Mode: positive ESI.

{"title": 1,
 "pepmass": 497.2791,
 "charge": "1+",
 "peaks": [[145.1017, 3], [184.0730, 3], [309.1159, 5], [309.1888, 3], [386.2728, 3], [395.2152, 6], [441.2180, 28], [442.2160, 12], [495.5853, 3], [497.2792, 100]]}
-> The ion is C28H43NaO4P+. Likely class: Organic phosphoric acids and derivatives. This ion alone may not settle the call. It comes off at 7.1 min.
Peaks:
497.2792 = C28H43NaO4P+ precursor
441.2180 = C24H35NaO4P+ (loss of C4H8)
145.1017 = C11H13+

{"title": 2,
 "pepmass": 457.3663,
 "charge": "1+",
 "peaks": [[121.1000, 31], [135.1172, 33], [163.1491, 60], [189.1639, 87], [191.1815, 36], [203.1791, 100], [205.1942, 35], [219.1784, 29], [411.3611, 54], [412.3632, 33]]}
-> C30H49O3+; most likely C30H48O3 as [M+H]+. No structure assigned. Likely class: Prenol lipids. It comes off at 7.3 min.
Chance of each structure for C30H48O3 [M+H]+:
Oleanolic acid, CC1(C)CCC2(C(=O)O)CCC3(C)C(=CCC4C5(C)CCC(O)C(C)(C)C5CCC43C)C2C1, p=30%
Ursolic acid, CC1CCC2(C(=O)O)CCC3(C)C(=CCC4C5(C)CCC(O)C(C)(C)C5CCC43C)C2C1C, p=15%
CC(C)=C1CCC2(C(=O)O)CCC3(C)C(CCC4C5(C)CCC(O)C(C)(C)C5CCC43C)C12, p=8%
28-oxoallobetulin, CC1(C)CCC23CCC4(C)C(CCC5C6(C)CCC(O)C(C)(C)C6CCC54C)C2C1OC3=O, p=4%
Maprounic acid, CC1(C)CCC2(C(=O)O)CC=C3C(C)(CCC4C3(C)CCC3C(C)(C)C(O)CCC43C)C2C1, p=3%
something else, p=40%
Peaks:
411.3611 = C29H47O+ (loss of CH2O2)
203.1791 = C15H23+
189.1639 = C14H21+
163.1491 = C12H19+
135.1172 = C10H15+

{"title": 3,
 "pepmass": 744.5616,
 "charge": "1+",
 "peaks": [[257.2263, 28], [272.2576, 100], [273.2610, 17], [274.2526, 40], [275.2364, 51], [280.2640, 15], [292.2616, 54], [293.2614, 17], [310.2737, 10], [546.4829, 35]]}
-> [M+H]+ of HexCer 35:2;O4, C41H77NO10. It comes off at 7.9 min.
Peaks:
546.4829 = C39H62O+•
310.2737 = C19H36NO2+
280.2640 = C18H34NO+
275.2364 = C19H31O+
274.2526 = C19H32N+
272.2576 = C16H34NO2+
257.2263 = C19H29+

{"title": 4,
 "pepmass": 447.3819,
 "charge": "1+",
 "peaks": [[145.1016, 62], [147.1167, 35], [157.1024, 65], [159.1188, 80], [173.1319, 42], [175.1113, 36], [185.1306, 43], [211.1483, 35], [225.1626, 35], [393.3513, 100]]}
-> C29H51O3+; most likely C29H50O3 as [M+H]+. No structure assigned. Likely class: Steroids and steroid derivatives. It comes off at 8.7 min.
Peaks:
393.3513 = C29H45+ (loss of 3 H2O)
211.1483 = C16H19+
175.1113 = C12H15O+
173.1319 = C13H17+
157.1024 = C12H13+
147.1167 = C11H15+
145.1016 = C11H13+

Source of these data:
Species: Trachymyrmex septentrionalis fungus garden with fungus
MS platform: maXis
Sample metadata: extract: dichloromethane-methanol 2:1; strain: JKS1884; method: C18 reverse phase, ESI positive, maXis Q-TOF; material: fungus garden
Project: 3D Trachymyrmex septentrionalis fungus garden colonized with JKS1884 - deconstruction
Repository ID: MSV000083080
